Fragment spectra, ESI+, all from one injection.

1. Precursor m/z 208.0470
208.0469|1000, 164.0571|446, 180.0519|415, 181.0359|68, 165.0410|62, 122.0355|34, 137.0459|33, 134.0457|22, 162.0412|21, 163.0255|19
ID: Neutral formula C7H5N5O3 ([M+H]+); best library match Pterin-6-carboxylic acid, SMILES Nc1nc(=O)c2nc(C(=O)O)cnc2[nH]1. Belongs to Pteridines and derivatives. It comes off at 84 s.
Annotated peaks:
122.0355 C5H4N3O+ (loss of C2H2N2O2)
137.0459 C5H5N4O+ (loss of C2HNO2)
162.0412 C6H4N5O+ (loss of CH2O2)
164.0571 C6H6N5O+ (loss of CO2)
165.0410 C6H5N4O2+ (loss of HNCO)
180.0519 C6H6N5O2+ (loss of CO)
181.0359 C6H5N4O3+ (loss of HCN)
208.0469 C7H6N5O3+ precursor

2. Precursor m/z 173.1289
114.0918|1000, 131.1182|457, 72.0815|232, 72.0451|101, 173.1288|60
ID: [M+H]+, C8H16N2O2, CC(=O)NCCCCNC(C)=O, N-(4-acetamidobutyl)acetamide [level 2]. It comes off at 88 s.
Annotated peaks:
72.0451 C3H6NO+
72.0815 C4H10N+
114.0918 C6H12NO+ (loss of C2H5NO)
131.1182 C6H15N2O+ (loss of C2H2O)
173.1288 C8H17N2O2+ precursor

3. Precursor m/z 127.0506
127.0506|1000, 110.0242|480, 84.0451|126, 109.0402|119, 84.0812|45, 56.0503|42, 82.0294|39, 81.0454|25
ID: [M+H]+, C5H6N2O2, Cc1cnc(O)nc1O, Thymine [level 2]. (Diazines). It comes off at 93 s.
Annotated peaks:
56.0503 C3H6N+ (loss of C2HNO2)
81.0454 C4H5N2+ (loss of CH2O2)
82.0294 C4H4NO+ (loss of CH3NO)
84.0451 C4H6NO+ (loss of HNCO)
109.0402 C5H5N2O+ (loss of H2O)
110.0242 C5H4NO2+ (loss of NH3)
127.0506 C5H7N2O2+ precursor

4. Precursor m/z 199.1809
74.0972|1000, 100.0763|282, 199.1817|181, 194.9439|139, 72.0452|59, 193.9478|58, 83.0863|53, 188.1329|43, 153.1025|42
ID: Ion C11H23N2O+, likely [M+H]+ of C11H22N2O; structure open. Class: Organic carbonic acids and derivatives. Confidence 0.93. It comes off at 100 s.
Annotated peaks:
72.0452 C3H6NO+
74.0972 C4H12N+
83.0863 C6H11+
100.0763 C5H10NO+ (loss of C6H13N)
199.1817 C11H23N2O+ precursor
Possible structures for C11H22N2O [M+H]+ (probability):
0.20 3-cyclohexyl-1,1-diethylurea, CCN(CC)C(=O)NC1CCCCC1
0.80 something else

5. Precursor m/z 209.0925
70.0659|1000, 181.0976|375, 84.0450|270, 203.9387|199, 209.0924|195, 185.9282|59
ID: Ion formula C10H13N2O3+; adduct and structure open. Class: Carboxylic acids and derivatives. Confidence 1.00. It comes off at 104 s.
Annotated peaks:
70.0659 C4H8N+
84.0450 C4H6NO+
181.0976 C9H13N2O2+ (loss of CO)
209.0924 C10H13N2O3+ precursor
Possible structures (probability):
0.21 1,7-diazatricyclo[7.3.0.03,7]dodecane-2,6,8-trione, O=C1C2CCC(=O)N2C(=O)C2CCCN12 as [M+H]+
0.10 Cyclo(Pro-Glu), O=C(O)CCC1NC(=O)C2CCCN2C1=O as [M+H-H2O]+
0.06 PyroGlu-Pro, O=C1CCC(C(=O)N2CCCC2C(=O)O)N1 as [M+H-H2O]+
0.63 something else

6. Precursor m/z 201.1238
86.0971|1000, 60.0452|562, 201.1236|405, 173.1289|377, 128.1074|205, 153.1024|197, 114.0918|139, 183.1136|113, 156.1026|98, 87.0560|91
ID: Ion C9H17N2O3+, likely [M+H]+ of C9H16N2O3; structure open. Class: Carboxylic acids and derivatives. Confidence 0.90. It comes off at 110 s.
Annotated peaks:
60.0452 C2H6NO+
86.0971 C5H12N+
87.0560 C3H7N2O+
114.0918 C6H12NO+ (loss of C3H5NO2)
128.1074 C7H14NO+ (loss of C2H3NO2)
153.1024 C8H13N2O+ (loss of CH4O2)
156.1026 C8H14NO2+ (loss of CH3NO)
173.1289 C8H17N2O2+ (loss of CO)
183.1136 C9H15N2O2+ (loss of H2O)
201.1236 C9H17N2O3+ precursor
Possible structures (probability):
0.30 CC(C)CC1N=C(O)C(CO)N=C1O as [M+H]+
0.14 Cyclo-(Ile-Ser), CCC(C)C1NC(=O)C(CO)NC1=O as [M+H]+
0.05 Serylleucine, CC(C)CC(NC(=O)C(N)CO)C(=O)O as [M+H-H2O]+
0.51 something else

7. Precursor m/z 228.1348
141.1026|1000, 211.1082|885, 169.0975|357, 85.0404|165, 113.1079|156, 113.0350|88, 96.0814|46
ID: Ion C10H18N3O3+, likely [M+H]+ of C10H17N3O3; structure open. Confidence 0.90. It comes off at 115 s.
Annotated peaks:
85.0404 C3H5N2O+
96.0814 C6H10N+
113.0350 C4H5N2O2+
113.1079 C6H13N2+
141.1026 C7H13N2O+ (loss of C3H5NO2)
169.0975 C8H13N2O2+ (loss of C2H5NO)
211.1082 C10H15N2O3+ (loss of NH3)
Possible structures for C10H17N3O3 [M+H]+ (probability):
0.39 Cordycedipeptide A, CCC(C)C1NC(=O)C(CC(N)=O)NC1=O
0.20 CC(C)CC1NC(=O)C(CC(N)=O)NC1=O
0.41 something else

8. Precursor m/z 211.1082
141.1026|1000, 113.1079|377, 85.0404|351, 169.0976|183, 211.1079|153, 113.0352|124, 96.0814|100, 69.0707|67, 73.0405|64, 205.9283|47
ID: Ion formula C10H15N2O3+; adduct and structure open. Class: Carboxylic acids and derivatives. Confidence 0.94. It comes off at 115 s.
Annotated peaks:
69.0707 C5H9+
73.0405 C2H5N2O+
85.0404 C3H5N2O+
96.0814 C6H10N+
113.0352 C4H5N2O2+ (loss of C6H10O)
113.1079 C6H13N2+ (loss of C4H2O3)
141.1026 C7H13N2O+ (loss of C3H2O2)
169.0976 C8H13N2O2+ (loss of C2H2O)
211.1079 C10H15N2O3+ precursor

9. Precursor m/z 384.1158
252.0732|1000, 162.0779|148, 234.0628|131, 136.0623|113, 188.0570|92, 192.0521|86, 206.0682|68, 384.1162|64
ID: S-N6-succinyladenosine, C14H17N5O8, [M+H]+, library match (level 2). SMILES C1(n2cnc3c(NC(CC(=O)O)C(=O)O)ncnc32)OC(CO)C(O)C1O. It comes off at 117 s.
Annotated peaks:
136.0623 C5H6N5+ protonated adenine
162.0779 C7H8N5+
188.0570 C8H6N5O+
192.0521 C7H6N5O2+
206.0682 C8H8N5O2+
234.0628 C9H8N5O3+
252.0732 C9H10N5O4+
384.1162 C14H18N5O8+ precursor

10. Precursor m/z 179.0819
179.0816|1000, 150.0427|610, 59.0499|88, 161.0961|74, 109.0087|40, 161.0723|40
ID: Ion formula C9H11N2O2+; adduct and structure open. Confidence 0.99. It comes off at 118 s.
Annotated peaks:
59.0499 C3H7O+
150.0427 C7H6N2O2+•
161.0723 C9H9N2O+ (loss of H2O)
179.0816 C9H11N2O2+ precursor

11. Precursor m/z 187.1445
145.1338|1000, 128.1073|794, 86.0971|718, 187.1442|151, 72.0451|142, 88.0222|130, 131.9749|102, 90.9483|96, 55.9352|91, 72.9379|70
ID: C9H18N2O2, seen as [M+H]+; assigned to N-(5-acetamidopentyl)acetamide, CC(=O)NCCCCCNC(C)=O. Class: Carboxylic acids and derivatives. Confidence 0.97. It comes off at 124 s.
Annotated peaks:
72.0451 C3H6NO+
86.0971 C5H12N+
128.1073 C7H14NO+ (loss of C2H5NO)
145.1338 C7H17N2O+ (loss of C2H2O)
187.1442 C9H19N2O2+ precursor
Possible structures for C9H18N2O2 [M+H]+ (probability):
0.97 N-(5-acetamidopentyl)acetamide, CC(=O)NCCCCCNC(C)=O
0.03 something else

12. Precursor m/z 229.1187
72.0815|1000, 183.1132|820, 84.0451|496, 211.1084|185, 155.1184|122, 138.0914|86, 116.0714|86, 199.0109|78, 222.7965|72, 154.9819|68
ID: Ion C10H17N2O4+, likely [M+H]+ of C10H16N2O4; structure open. Class: Carboxylic acids and derivatives. Confidence 0.95. It comes off at 129 s.
Annotated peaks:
72.0815 C4H10N+
84.0451 C4H6NO+
116.0714 C5H10NO2+
138.0914 C8H12NO+ (loss of C2H5NO3)
155.1184 C8H15N2O+ (loss of C2H2O3)
183.1132 C9H15N2O2+ (loss of CH2O2)
211.1084 C10H15N2O3+ (loss of H2O)
Possible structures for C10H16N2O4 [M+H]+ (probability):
0.48 3-(3,6-dioxo-5-propan-2-ylpiperazin-2-yl)propanoic acid, CC(C)C1NC(=O)C(CCC(=O)O)NC1=O
0.08 Pyroglutamylvaline, CC(C)C(NC(=O)C1CCC(=O)N1)C(=O)O
0.44 something else

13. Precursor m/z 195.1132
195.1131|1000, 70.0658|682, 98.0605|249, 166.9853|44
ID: Ion C10H15N2O2+, likely [M+H]+ of C10H14N2O2; structure open. Confidence 0.94. It comes off at 129 s.
Annotated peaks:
70.0658 C4H8N+
98.0605 C5H8NO+ (loss of C5H7NO)
195.1131 C10H15N2O2+ precursor
Possible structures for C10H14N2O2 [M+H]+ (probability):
0.33 O=C1C2CCCN2C(=O)C2CCCN12
0.67 something else

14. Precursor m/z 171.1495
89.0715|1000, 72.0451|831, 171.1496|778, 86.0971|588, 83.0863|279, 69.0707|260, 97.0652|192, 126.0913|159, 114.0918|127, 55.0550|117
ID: Ion C9H19N2O+, likely [M+H]+ of C9H18N2O; structure open. Confidence 0.93. It comes off at 144 s.
Annotated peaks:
55.0550 C4H7+
69.0707 C5H9+
72.0451 C3H6NO+ (loss of C6H13N)
83.0863 C6H11+ (loss of C3H8N2O)
86.0971 C5H12N+ (loss of C4H7NO)
89.0715 C3H9N2O+ (loss of C6H10)
97.0652 C6H9O+ (loss of C3H10N2)
114.0918 C6H12NO+ (loss of C3H7N)
126.0913 C7H12NO+ (loss of C2H7N)
171.1496 C9H19N2O+ precursor
Possible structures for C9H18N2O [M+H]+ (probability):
0.37 3-Cyclohexyl-1,1-dimethylurea, CN(C)C(=O)NC1CCCCC1
0.63 something else

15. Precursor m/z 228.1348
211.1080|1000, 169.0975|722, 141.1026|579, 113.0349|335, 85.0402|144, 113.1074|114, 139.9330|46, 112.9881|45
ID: Ion C10H18N3O3+, likely [M+H]+ of C10H17N3O3; structure open. Class: Carboxylic acids and derivatives. Confidence 0.89. It comes off at 146 s.
Annotated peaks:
85.0402 C3H5N2O+
113.0349 C4H5N2O2+
113.1074 C6H13N2+
141.1026 C7H13N2O+ (loss of C3H5NO2)
169.0975 C8H13N2O2+ (loss of C2H5NO)
211.1080 C10H15N2O3+ (loss of NH3)
Possible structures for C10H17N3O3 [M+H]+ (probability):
0.39 Cordycedipeptide A, CCC(C)C1NC(=O)C(CC(N)=O)NC1=O
0.20 CC(C)CC1NC(=O)C(CC(N)=O)NC1=O
0.41 something else

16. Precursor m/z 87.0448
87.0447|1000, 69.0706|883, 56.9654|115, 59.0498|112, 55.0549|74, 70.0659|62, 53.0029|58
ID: Not annotated. It comes off at 156 s.

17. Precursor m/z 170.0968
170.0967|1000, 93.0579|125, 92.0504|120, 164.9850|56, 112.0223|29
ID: Ion formula C12H12N+; adduct and structure open. Class: Benzene and substituted derivatives. Confidence 1.00. It comes off at 179 s.
Annotated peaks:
92.0504 C6H6N+ (loss of C6H6)
93.0579 C6H7N+•
170.0967 C12H12N+ precursor

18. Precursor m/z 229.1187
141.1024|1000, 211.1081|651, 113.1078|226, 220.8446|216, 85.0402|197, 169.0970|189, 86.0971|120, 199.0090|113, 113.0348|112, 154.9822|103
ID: Ion C10H17N2O4+, likely [M+H]+ of C10H16N2O4; structure open. Class: Carboxylic acids and derivatives. Confidence 0.93. It comes off at 184 s.
Annotated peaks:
85.0402 C3H5N2O+
86.0971 C5H12N+
113.0348 C4H5N2O2+
113.1078 C6H13N2+
141.1024 C7H13N2O+ (loss of C3H4O3)
169.0970 C8H13N2O2+ (loss of C2H4O2)
211.1081 C10H15N2O3+ (loss of H2O)
Possible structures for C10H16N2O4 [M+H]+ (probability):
0.17 CC(C)CC1NC(=O)C(CC(=O)O)NC1=O
0.04 2-(5-butan-2-yl-3,6-dioxopiperazin-2-yl)acetic acid, CCC(C)C1NC(=O)C(CC(=O)O)NC1=O (in silico)
0.79 something else

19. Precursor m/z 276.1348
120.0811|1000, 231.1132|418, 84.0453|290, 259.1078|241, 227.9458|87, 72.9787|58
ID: Ion formula C14H18N3O3+; adduct and structure open. Confidence 1.00. It comes off at 185 s.
Annotated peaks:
84.0453 C4H6NO+
120.0811 C8H10N+
231.1132 C13H15N2O2+ (loss of CH3NO)
259.1078 C14H15N2O3+ (loss of NH3)
Possible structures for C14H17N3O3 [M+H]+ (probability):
0.30 Cyclo(S-Phe-S-Gln), NC(=O)CCC1NC(=O)C(Cc2ccccc2)NC1=O
0.70 something else

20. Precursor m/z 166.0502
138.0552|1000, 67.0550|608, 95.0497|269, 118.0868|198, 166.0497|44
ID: Ion formula C8H8NO3+; adduct and structure open. Confidence 0.99. It comes off at 206 s.
Annotated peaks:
67.0550 C5H7+ (loss of C3HNO3)
95.0497 C6H7O+ (loss of C2HNO2)
138.0552 C7H8NO2+ (loss of CO)
166.0497 C8H8NO3+ precursor

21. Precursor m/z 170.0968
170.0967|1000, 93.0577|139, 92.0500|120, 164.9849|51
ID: Ion formula C12H12N+; adduct and structure open. Confidence 1.00. It comes off at 206 s.
Annotated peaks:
92.0500 C6H6N+ (loss of C6H6)
93.0577 C6H7N+•
170.0967 C12H12N+ precursor

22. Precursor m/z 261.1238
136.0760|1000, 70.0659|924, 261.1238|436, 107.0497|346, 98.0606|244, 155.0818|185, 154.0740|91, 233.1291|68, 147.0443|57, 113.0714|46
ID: [M+H]+, C14H16N2O3, O=C1C(Cc2ccc(O)cc2)N=C(O)C2CCCN12, cyclo(tyrosyl-prolyl) [level 2]. It comes off at 210 s.
Annotated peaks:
70.0659 C4H8N+ pyrrolinium (proline/pyrrolidine immonium)
98.0606 C5H8NO+
107.0497 C7H7O+ hydroxybenzyl
113.0714 C5H9N2O+
136.0760 C8H10NO+ tyrosine immonium
147.0443 C9H7O2+
155.0818 C7H11N2O2+
233.1291 C13H17N2O2+ (loss of CO)
261.1238 C14H17N2O3+ precursor

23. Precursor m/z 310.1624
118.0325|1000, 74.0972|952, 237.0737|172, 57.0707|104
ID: Not annotated. It comes off at 216 s.

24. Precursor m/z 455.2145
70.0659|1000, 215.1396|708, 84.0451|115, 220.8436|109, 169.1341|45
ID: Ion formula C20H31N4O8+; adduct and structure open. Confidence 0.96. It comes off at 217 s.
Annotated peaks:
70.0659 C4H8N+
84.0451 C4H6NO+
169.1341 C9H17N2O+
215.1396 C10H19N2O3+

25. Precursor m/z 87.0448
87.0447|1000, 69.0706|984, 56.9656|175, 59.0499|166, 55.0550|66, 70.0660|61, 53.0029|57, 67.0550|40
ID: No annotation. It comes off at 218 s.

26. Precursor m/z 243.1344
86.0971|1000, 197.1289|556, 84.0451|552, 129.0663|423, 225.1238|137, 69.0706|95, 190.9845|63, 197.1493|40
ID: Ion C11H19N2O4+, likely [M+H]+ of C11H18N2O4; structure open. Class: Carboxylic acids and derivatives. Confidence 0.84. It comes off at 218 s.
Annotated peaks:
69.0706 C5H9+
84.0451 C4H6NO+
86.0971 C5H12N+
129.0663 C5H9N2O2+
197.1289 C10H17N2O2+ (loss of CH2O2)
225.1238 C11H17N2O3+ (loss of H2O)
Possible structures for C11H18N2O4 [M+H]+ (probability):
0.07 3-(5-butan-2-yl-3,6-dioxopiperazin-2-yl)propanoic acid, CCC(C)C1NC(=O)C(CCC(=O)O)NC1=O
0.06 PyroglutamylIsoleucine, CCC(C)C(NC(=O)C1CCC(=O)N1)C(=O)O
0.05 Pyroglutamylleucine, CC(C)CC(NC(=O)C1CCC(=O)N1)C(=O)O
0.82 something else

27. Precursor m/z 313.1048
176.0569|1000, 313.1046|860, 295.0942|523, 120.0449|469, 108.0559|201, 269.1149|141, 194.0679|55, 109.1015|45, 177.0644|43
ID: C14H12N6O3, seen as [M+H]+. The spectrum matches Pteroic acid, Nc1nc(=O)c2nc(CNc3ccc(C(=O)O)cc3)cnc2[nH]1 (MSI level 2). It comes off at 256 s.
Annotated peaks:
108.0559 C5H6N3+
120.0449 C7H6NO+
176.0569 C7H6N5O+
194.0679 C7H8N5O2+
269.1149 C13H13N6O+ (loss of CO2)
295.0942 C14H11N6O2+ (loss of H2O)
313.1046 C14H13N6O3+ precursor

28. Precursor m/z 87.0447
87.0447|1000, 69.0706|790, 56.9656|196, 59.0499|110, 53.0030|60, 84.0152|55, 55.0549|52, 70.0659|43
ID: No confident match or formula. It comes off at 360 s.

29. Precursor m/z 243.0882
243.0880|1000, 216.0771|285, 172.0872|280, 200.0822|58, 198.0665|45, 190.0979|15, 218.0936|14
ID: [M+H]+, C12H10N4O2, Cc1cc2nc3nc(O)nc(O)c3nc2cc1C, lumichrome [level 2]. It comes off at 371 s.
Annotated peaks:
172.0872 C10H10N3+ (loss of C2HNO2)
198.0665 C11H8N3O+ (loss of CH3NO)
200.0822 C11H10N3O+ (loss of HNCO)
216.0771 C11H10N3O2+ (loss of HCN)
243.0880 C12H11N4O2+ precursor

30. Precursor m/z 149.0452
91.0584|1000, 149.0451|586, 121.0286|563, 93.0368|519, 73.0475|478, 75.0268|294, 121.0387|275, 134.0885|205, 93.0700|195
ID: No annotation. It comes off at 475 s.

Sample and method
Source: Escherichia coli
Instrument: Q Exactive HF
Study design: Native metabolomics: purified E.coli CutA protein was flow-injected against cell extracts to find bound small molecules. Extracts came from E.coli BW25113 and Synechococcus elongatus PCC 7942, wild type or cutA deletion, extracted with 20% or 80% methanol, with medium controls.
Treatment: CutA protein flow injection
Extract: 80% methanol
Genotype: wild type
Title: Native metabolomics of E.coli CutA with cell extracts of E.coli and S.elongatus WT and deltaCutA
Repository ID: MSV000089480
